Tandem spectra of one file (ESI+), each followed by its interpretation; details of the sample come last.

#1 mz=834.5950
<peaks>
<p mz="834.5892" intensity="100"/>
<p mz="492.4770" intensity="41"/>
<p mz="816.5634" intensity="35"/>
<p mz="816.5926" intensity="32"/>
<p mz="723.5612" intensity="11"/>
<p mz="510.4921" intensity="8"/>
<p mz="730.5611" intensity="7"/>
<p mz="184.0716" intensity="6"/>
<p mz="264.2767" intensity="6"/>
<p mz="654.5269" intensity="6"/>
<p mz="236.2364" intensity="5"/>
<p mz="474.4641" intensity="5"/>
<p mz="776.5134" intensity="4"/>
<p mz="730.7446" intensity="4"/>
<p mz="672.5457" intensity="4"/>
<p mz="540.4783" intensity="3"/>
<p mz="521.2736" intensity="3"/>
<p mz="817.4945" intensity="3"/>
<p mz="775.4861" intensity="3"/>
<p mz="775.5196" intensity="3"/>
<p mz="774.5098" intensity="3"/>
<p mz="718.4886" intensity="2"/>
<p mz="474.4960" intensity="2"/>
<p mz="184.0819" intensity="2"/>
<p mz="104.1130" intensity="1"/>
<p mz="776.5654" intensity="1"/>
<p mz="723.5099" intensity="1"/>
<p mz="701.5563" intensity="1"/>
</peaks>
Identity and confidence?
Likely formula C44H83NO13 ([M+H]+, ion C44H84NO13+). Confidence 0.98. Observed at 314 s.

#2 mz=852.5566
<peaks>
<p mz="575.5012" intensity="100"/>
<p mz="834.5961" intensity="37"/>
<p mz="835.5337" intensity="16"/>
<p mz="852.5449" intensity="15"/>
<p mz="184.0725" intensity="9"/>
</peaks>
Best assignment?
[M+NH4]+ of PI 34:2, C43H79O13P (rule-based lipid annotation). Observed at 324 s.

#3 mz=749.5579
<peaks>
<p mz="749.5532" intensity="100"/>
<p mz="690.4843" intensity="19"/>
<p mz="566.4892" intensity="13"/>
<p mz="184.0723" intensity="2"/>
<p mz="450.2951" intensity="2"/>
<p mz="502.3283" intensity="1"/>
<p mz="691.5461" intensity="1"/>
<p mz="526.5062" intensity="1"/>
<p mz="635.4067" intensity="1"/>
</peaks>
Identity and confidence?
Likely formula C41H79N2O6P ([M+Na]+, ion C41H79N2NaO6P+). Confidence 0.98. Observed at 332 s.

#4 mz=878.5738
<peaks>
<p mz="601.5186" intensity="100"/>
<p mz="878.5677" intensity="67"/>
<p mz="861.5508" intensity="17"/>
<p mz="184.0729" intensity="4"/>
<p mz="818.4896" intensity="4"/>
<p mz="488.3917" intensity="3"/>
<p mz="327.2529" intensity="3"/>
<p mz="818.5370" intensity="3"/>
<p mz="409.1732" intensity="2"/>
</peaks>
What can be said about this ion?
PI 36:3, C45H81O13P, [M+NH4]+; phosphatidylinositol by its class-specific fragments. Observed at 332 s.

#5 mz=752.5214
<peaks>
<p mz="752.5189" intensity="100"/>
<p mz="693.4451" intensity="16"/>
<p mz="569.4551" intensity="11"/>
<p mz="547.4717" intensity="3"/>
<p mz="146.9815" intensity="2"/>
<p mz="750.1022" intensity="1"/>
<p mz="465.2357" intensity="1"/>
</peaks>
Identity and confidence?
Likely formula C40H76NO8P ([M+Na]+, ion C40H76NNaO8P+). Confidence 0.98. Observed at 334 s.

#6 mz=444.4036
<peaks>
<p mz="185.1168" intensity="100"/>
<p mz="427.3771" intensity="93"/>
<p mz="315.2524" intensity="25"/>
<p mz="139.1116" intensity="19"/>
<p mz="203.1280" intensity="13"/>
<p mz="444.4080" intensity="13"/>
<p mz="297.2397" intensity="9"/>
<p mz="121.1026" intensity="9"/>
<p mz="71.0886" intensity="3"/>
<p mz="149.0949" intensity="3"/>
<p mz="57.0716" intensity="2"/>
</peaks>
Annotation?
Ion formula C26H54NO4+; adduct and structure open. Class: Fatty Acyls. Confidence 1.00. Observed at 336 s.

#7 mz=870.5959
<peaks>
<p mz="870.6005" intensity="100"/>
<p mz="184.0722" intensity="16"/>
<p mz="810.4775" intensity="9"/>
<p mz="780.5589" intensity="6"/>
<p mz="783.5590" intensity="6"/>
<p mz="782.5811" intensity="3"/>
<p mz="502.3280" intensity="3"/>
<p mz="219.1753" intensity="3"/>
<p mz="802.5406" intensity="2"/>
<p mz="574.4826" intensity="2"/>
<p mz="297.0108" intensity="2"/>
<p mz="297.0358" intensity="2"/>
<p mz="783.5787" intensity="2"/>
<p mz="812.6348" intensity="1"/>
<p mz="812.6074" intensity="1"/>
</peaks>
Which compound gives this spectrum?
The ion is best explained as C51H85NO8P+. Observed at 342 s.

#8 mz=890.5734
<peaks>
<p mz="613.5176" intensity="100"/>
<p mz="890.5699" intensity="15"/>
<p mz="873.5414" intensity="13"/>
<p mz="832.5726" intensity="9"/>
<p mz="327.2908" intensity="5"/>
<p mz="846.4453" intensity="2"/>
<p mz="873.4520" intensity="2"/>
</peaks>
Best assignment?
phosphatidylinositol; PI 37:4; C46H81O13P; [M+NH4]+. Observed at 342 s.

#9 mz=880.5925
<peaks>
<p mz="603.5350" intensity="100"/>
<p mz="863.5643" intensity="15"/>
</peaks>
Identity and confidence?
Likely formula C45H83O13P ([M+NH4]+, ion C45H87NO13P+). Confidence 1.00. Observed at 358 s.

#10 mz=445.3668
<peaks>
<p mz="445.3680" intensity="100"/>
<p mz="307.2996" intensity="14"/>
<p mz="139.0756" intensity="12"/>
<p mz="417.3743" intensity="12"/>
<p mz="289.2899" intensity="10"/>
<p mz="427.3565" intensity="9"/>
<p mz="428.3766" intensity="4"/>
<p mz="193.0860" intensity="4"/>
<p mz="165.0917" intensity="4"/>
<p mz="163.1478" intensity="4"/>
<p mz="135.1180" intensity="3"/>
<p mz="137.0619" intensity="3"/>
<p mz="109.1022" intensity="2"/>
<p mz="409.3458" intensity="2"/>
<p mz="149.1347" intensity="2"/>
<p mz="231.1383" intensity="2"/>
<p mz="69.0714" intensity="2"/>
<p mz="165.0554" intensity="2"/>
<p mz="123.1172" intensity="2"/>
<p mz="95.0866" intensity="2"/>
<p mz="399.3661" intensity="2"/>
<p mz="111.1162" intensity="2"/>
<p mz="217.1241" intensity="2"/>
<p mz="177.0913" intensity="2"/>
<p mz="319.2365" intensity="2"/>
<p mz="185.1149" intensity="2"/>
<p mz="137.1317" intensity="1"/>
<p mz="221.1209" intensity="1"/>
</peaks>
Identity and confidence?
Ion formula C29H49O3+; adduct and structure open. Confidence 0.98. Observed at 359 s.

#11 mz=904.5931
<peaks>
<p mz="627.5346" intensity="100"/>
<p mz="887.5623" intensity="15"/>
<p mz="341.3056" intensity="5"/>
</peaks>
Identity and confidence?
Likely formula C47H83O13P ([M+NH4]+, ion C47H87NO13P+). Confidence 0.99. Observed at 360 s.

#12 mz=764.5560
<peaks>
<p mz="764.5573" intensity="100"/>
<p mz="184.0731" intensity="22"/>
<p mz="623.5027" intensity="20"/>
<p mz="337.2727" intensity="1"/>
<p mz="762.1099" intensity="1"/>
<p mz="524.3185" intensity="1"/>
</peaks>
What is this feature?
Lipid: PC O-36:6 (C44H78NO7P, [M+H]+). Observed at 362 s.

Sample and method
Method: positive mode
Run type: pooled QC
Title: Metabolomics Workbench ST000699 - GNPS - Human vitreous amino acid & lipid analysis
Tags: Metabolomics Workbench, ST000699, MS analysis
MassIVE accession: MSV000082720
